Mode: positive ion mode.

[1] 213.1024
213.1030 (999) "precursor"
198.0822 (53)
171.0880 (152)
170.0835 (571) "C11H10N2+•"
169.0765 (589) "C11H9N2+"
155.0602 (79) "C10H7N2+"
144.0906 (111)
144.0817 (190) "C10H10N+"
144.0687 (97) "C9H8N2+•"
143.0585 (94)
142.0683 (59)
129.0586 (105)
128.0473 (56)
111.0382 (91)
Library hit: Harmine; C13H12N2O; [M+H]+; COc1ccc2c(c1)[nH]c1c(C)nccc12. Class: Harmala alkaloids. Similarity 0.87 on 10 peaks. It comes off at 1047 s.

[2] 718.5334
579.5216 (83)
578.5206 (637)
577.5185 (999) "C37H69O4+"
575.4987 (69)
496.3324 (42)
341.0896 (48)
309.2959 (46)
282.2832 (83)
222.1366 (44)
125.1361 (42)
111.1190 (49)
109.1015 (67) "C8H13+"
96.9239 (43)
95.0862 (168) "C7H11+"
95.0476 (64)
92.9821 (46) "CHO5+"
90.9771 (63)
71.0853 (84) "C5H11+"
69.0689 (122) "C5H9+"
57.0689 (117) "C4H9+"
57.0325 (46) "C3H5O+"
55.0541 (54) "C4H7+"
PE 34:1, C39H76NO8P, [M+H]+; phosphatidylethanolamine by its class-specific fragments. It comes off at 1048 s.

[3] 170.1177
153.0930 (130)
135.0801 (168) "C9H11O+"
125.0964 (154) "C8H13O+"
124.1126 (110) "C8H14N+"
111.0858 (106)
110.0946 (132)
109.0647 (125) "C7H9O+"
107.0856 (651) "C8H11+"
94.0724 (286)
93.0694 (999) "C7H9+"
91.0550 (327) "C7H7+"
83.0847 (166) "C6H11+"
81.0686 (230)
80.0600 (120)
79.0532 (259)
78.0452 (118)
77.0380 (310) "C6H5+"
67.0539 (358) "C5H7+"
57.0689 (98)
57.0335 (692) "C3H5O+"
55.0542 (358) "C4H7+"
55.0176 (183) "C3H3O+"
The ion is C9H16NO2+. It comes off at 1056 s.

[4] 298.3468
298.3469 (999) "precursor"
237.1470 (12)
198.1278 (14)
161.1353 (15)
144.0652 (15)
143.1635 (14)
142.1617 (20)
137.1374 (14)
135.1169 (17)
133.0843 (11)
95.0872 (16)
85.0991 (14)
84.0434 (22)
81.0681 (14)
74.0957 (168) "C4H12N+"
72.0817 (29) "C4H10N+"
71.0890 (16)
69.0700 (13) "C5H9+"
67.0542 (17)
61.0102 (15)
58.0639 (29)
57.0683 (62)
The ion is C20H44N+. Likely class: Organonitrogen compounds. It comes off at 1057 s.

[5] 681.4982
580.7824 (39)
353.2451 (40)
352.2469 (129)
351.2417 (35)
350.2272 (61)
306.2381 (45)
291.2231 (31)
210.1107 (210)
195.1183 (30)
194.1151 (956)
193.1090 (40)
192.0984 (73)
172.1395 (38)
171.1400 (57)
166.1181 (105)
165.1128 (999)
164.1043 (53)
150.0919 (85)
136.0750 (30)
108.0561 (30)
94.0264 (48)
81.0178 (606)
Not annotated. It comes off at 1057 s.

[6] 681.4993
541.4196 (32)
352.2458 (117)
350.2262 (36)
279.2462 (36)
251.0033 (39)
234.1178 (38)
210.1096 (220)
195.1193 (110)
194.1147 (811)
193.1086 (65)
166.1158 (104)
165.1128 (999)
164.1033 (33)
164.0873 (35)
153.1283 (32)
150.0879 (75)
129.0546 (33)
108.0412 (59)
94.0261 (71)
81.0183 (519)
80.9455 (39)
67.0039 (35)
No confident match or formula. It comes off at 1058 s.

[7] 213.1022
213.1034 (999) "precursor"
198.0843 (73)
172.9212 (49)
170.0830 (410) "C11H10N2+•"
169.0763 (608) "C11H9N2+"
164.0847 (94)
144.0818 (101) "C10H10N+"
142.0667 (66)
115.0539 (85) "C9H7+"
95.0065 (113)
[M+H]+ of C13H12N2O. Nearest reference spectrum Harmine, COc1ccc2c(c1)[nH]c1c(C)nccc12; the fit is partial, so an isomer is as likely. (Harmala alkaloids). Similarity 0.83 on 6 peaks. It comes off at 1061 s.

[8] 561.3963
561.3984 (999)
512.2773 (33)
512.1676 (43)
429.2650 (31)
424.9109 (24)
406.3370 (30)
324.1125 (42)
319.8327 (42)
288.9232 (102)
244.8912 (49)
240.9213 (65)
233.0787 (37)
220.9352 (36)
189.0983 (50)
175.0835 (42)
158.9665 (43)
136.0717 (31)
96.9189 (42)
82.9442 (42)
Unknown. It comes off at 1063 s.

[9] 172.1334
157.0909 (42)
144.0741 (54)
137.0990 (48)
131.0705 (48)
119.0843 (57)
109.1019 (999) "C8H13+"
107.0835 (63)
105.0452 (89)
103.0548 (73)
95.0856 (68) "C7H11+"
86.0612 (73)
83.0864 (220) "C6H11+"
83.0483 (74) "C5H7O+"
81.0703 (208) "C6H9+"
80.0581 (132)
79.0533 (112) "C6H7+"
77.0385 (132) "C6H5+"
69.0685 (77)
67.0542 (744) "C5H7+"
65.0381 (55) "C5H5+"
56.0493 (45)
55.0541 (260) "C4H7+"
The ion is C9H18NO2+. It comes off at 1071 s.

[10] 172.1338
155.1072 (155) "C9H15O2+"
132.0797 (57)
118.0646 (89)
112.0875 (63)
110.1086 (104)
109.1012 (816) "C8H13+"
95.0859 (53) "C7H11+"
85.0651 (97) "C5H9O+"
84.0899 (88)
83.0857 (171) "C6H11+"
81.0694 (92) "C6H9+"
80.0620 (57)
78.0413 (48)
77.0389 (106) "C6H5+"
71.0477 (146)
69.0695 (72) "C5H9+"
67.0537 (999) "C5H7+"
65.0390 (132) "C5H5+"
59.0486 (183) "C3H7O+"
57.0693 (153) "C4H9+"
56.0572 (102)
55.0539 (254) "C4H7+"
The ion is C9H18NO2+. It comes off at 1072 s.

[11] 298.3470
298.3459 (999) "precursor"
265.7742 (15)
232.0895 (21)
223.0922 (22)
161.1337 (15)
161.0977 (17)
157.0871 (19)
129.0942 (35)
125.1331 (33) "C9H17+"
83.0838 (16)
74.0960 (152) "C4H12N+"
72.0806 (22) "C4H10N+"
58.0650 (52) "C3H8N+"
57.0701 (25) "C4H9+"
55.0534 (37) "C4H7+"
The ion is C20H44N+. Likely class: Organonitrogen compounds. It comes off at 1072 s.

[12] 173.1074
173.1078 (999) "precursor"
144.0819 (57)
144.0680 (266) "C9H8N2+•"
143.0601 (44) "C9H7N2+"
129.0566 (59) "C9H7N+•"
128.0527 (34)
120.0882 (51)
110.1055 (48)
109.1009 (390)
105.0449 (44) "C6H5N2+"
103.0660 (58)
95.0838 (38)
90.0486 (47)
86.0962 (46)
83.0840 (37)
81.0680 (48)
80.0399 (32)
72.0424 (36)
67.0533 (504) "C5H7+"
59.0492 (44)
57.0325 (54)
55.0547 (48) "C4H7+"
The ion is C11H13N2+. It comes off at 1074 s.

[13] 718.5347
579.5251 (78)
578.5237 (632)
577.5181 (999) "C37H69O4+"
576.5023 (103)
313.2695 (72)
303.0216 (74)
282.2727 (76)
265.2480 (83)
177.1134 (80)
97.1014 (281) "C7H13+"
95.0835 (163)
93.0694 (122) "C7H9+"
90.9764 (184)
85.1001 (109)
84.0872 (93)
83.0853 (124) "C6H11+"
79.0525 (85)
71.0847 (192) "C5H11+"
69.0685 (101)
67.0540 (215) "C5H7+"
57.0700 (72) "C4H9+"
55.0541 (72) "C4H7+"
Fragments are those of a phosphatidylethanolamine. Mass fits PE 34:1, C39H76NO8P, as [M+H]+. It comes off at 1075 s.

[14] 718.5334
579.5248 (38)
578.5212 (414)
577.5186 (999) "C37H69O4+"
576.5046 (67)
391.2403 (64)
386.9368 (40)
385.1750 (43)
320.9612 (37)
239.2357 (98) "C16H31O+"
162.9411 (37)
135.1180 (63)
109.1028 (75)
102.0681 (37)
95.0878 (112)
90.9751 (47)
89.0616 (36)
83.0853 (89) "C6H11+"
81.0735 (87)
69.0688 (89)
67.0531 (40)
57.0685 (186)
55.0533 (60) "C4H7+"
phosphatidylethanolamine; PE 34:1; C39H76NO8P; [M+H]+. It comes off at 1076 s.

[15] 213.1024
213.1026 (999) "precursor"
198.0782 (303) "C12H10N2O+•"
171.0863 (83)
170.0846 (409) "C11H10N2+•"
169.0767 (641) "C11H9N2+"
168.0689 (115) "C11H8N2+•"
155.0622 (286)
153.0433 (77)
144.0796 (106)
118.0631 (94)
109.1008 (109)
62.0191 (46)
Formula C13H12N2O, ion [M+H]+. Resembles Harmine (COc1ccc2c(c1)[nH]c1c(C)nccc12) but not peak for peak; possibly an isomer. Belongs to Alkaloids and derivatives / Harmala alkaloids. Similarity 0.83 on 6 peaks. It comes off at 1078 s.

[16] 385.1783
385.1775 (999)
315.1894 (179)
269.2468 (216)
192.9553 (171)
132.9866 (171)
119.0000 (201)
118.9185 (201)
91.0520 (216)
Not annotated. It comes off at 1079 s.

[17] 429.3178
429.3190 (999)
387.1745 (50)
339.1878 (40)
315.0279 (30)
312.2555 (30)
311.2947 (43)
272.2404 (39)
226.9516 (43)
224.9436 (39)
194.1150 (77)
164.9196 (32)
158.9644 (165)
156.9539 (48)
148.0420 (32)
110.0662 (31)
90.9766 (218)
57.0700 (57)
Unknown. It comes off at 1079 s.

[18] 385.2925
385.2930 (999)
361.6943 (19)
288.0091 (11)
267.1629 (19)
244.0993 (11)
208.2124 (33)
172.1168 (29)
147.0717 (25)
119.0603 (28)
Unassigned. It comes off at 1080 s.

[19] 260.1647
260.1645 (999) "precursor"
188.0716 (66) "C11H10NO2+"
175.0632 (442) "C10H9NO2+•"
174.0590 (23)
163.1112 (41)
162.0555 (29) "C9H8NO2+"
151.0085 (37)
147.0686 (169) "C9H9NO+•"
146.0601 (240) "C9H8NO+"
136.9211 (59)
133.0522 (40)
132.9884 (53)
130.0652 (61) "C9H8N+"
128.0477 (80)
118.0683 (66)
107.0484 (43)
104.0518 (83)
102.0462 (49)
92.0646 (63)
91.0534 (51)
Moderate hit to 2-heptyl-3-hydroxy-4(1H)-Quinolone, C(CCCCCC)c1[nH]c2ccccc2c(=O)c1O; C16H21NO2 as [M+H]+. The formula is firmer than the structure. (Organoheterocyclic compounds / Quinolines and derivatives). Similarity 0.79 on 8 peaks. It comes off at 1084 s.

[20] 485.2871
314.2755 (120)
313.2737 (999) "C19H37O3+"
258.2526 (24)
257.2475 (83) "C16H33O2+"
239.2403 (54)
155.0098 (57) "C3H8O5P+"
151.1572 (26)
149.0965 (22)
137.1336 (25)
133.1018 (72) "C10H13+"
129.0907 (23)
99.1181 (26)
95.0865 (53) "C7H11+"
85.1101 (23)
85.1012 (102) "C6H13+"
83.0868 (22)
81.0695 (106) "C6H9+"
71.0854 (100) "C5H11+"
67.0532 (22)
57.0697 (220) "C4H9+"
57.0324 (80)
55.0526 (43)
[M+H]+ of LPG 16:0, C22H45O9P. It comes off at 1085 s.

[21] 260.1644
260.1642 (999) "precursor"
230.2688 (73)
228.9762 (57)
188.0709 (101) "C11H10NO2+"
175.0620 (235) "C10H9NO2+•"
163.1491 (40)
148.0727 (37)
147.1519 (19)
147.0677 (405) "C9H9NO+•"
146.0601 (247) "C9H8NO+"
133.0517 (142) "C8H7NO+•"
119.0739 (43) "C8H9N+•"
106.0354 (54)
104.0504 (46) "C7H6N+"
93.0594 (43)
Formula C16H21NO2, ion [M+H]+. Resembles 2-heptyl-3-hydroxy-4(1H)-Quinolone (CCCCCCCc1[nH]c2ccccc2c(=O)c1O) but not peak for peak; possibly an isomer. Compound class: Organoheterocyclic compounds / Quinolines and derivatives. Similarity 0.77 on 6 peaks. It comes off at 1085 s.

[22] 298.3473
298.3471 (999) "precursor"
223.1356 (60)
221.8848 (26)
183.0987 (96)
129.1261 (47)
123.1160 (70)
83.0852 (65) "C6H11+"
75.1000 (51)
74.0969 (212) "C4H12N+"
69.0686 (60)
58.0644 (142) "C3H8N+"
57.0702 (73) "C4H9+"
The ion is C20H44N+. Likely class: Organonitrogen compounds. It comes off at 1085 s.

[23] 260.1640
260.1648 (999) "precursor"
228.9810 (36)
219.1104 (34)
188.0684 (85)
177.9491 (43)
176.0663 (25)
175.0637 (194) "C10H9NO2+•"
175.0359 (42)
147.0680 (144) "C9H9NO+•"
146.0594 (278) "C9H8NO+"
142.0664 (32)
136.9227 (28)
132.0809 (36) "C9H10N+"
130.0659 (26) "C9H8N+"
129.0574 (60) "C9H7N+•"
118.0672 (28)
105.0554 (20)
105.0336 (62) "C7H5O+"
93.0579 (61) "C6H7N+•"
91.0536 (28) "C7H7+"
Level 3: C16H21NO2 | [M+H]+ | 2-heptyl-3-hydroxy-4(1H)-Quinolone or isomer | CCCCCCCc1[nH]c2ccccc2c(=O)c1O. Class: Organoheterocyclic compounds / Quinolines and derivatives. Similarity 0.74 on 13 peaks. It comes off at 1085 s.

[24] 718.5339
579.5262 (79)
578.5220 (314)
577.5162 (999) "C37H69O4+"
507.2699 (75)
313.2715 (105)
282.2762 (83)
226.9506 (50)
109.1013 (55) "C8H13+"
97.1027 (48)
95.0858 (105) "C7H11+"
93.0699 (61) "C7H9+"
85.1001 (83)
83.0852 (48) "C6H11+"
81.0702 (57) "C6H9+"
71.0852 (69) "C5H11+"
71.0482 (53) "C4H7O+"
70.0713 (76)
69.0691 (180) "C5H9+"
67.0529 (64)
62.0588 (72)
57.0705 (89) "C4H9+"
55.0535 (172) "C4H7+"
Level 3: PE 34:1 | C39H76NO8P | [M+H]+. It comes off at 1089 s.

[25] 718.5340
581.3298 (53)
579.5274 (127)
578.5226 (522)
577.5168 (999) "C37H69O4+"
507.2730 (98)
469.9100 (53)
308.2940 (80) "C20H38NO+"
282.2803 (105) "C18H36NO+"
265.2513 (80) "C18H33O+"
263.2357 (64) "C18H31O+"
123.1176 (126) "C9H15+"
95.0851 (133) "C7H11+"
90.9770 (59)
85.0986 (52)
83.0845 (136)
81.0693 (122) "C6H9+"
79.0518 (52)
71.0846 (92) "C5H11+"
67.0531 (52)
59.0492 (58) "C3H7O+"
58.0730 (59)
57.0709 (79) "C4H9+"
Level 3: PE 34:1 | C39H76NO8P | [M+H]+. It comes off at 1089 s.

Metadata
Organism or sample type: Pseudomonas aeruginosa
Instrument: timsTOF Pro
Study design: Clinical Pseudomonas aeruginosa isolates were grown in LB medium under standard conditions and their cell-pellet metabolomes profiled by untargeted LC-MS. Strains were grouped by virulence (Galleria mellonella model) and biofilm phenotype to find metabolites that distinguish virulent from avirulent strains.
Material: bacterial cell pellet
Medium: LB medium
Method: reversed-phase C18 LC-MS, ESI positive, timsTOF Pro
Extract: methanol
Strain: isolate F1764
Time: grown to OD600 about 2
Project: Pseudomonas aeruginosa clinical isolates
Tags: Pseudomonas aeruginosa
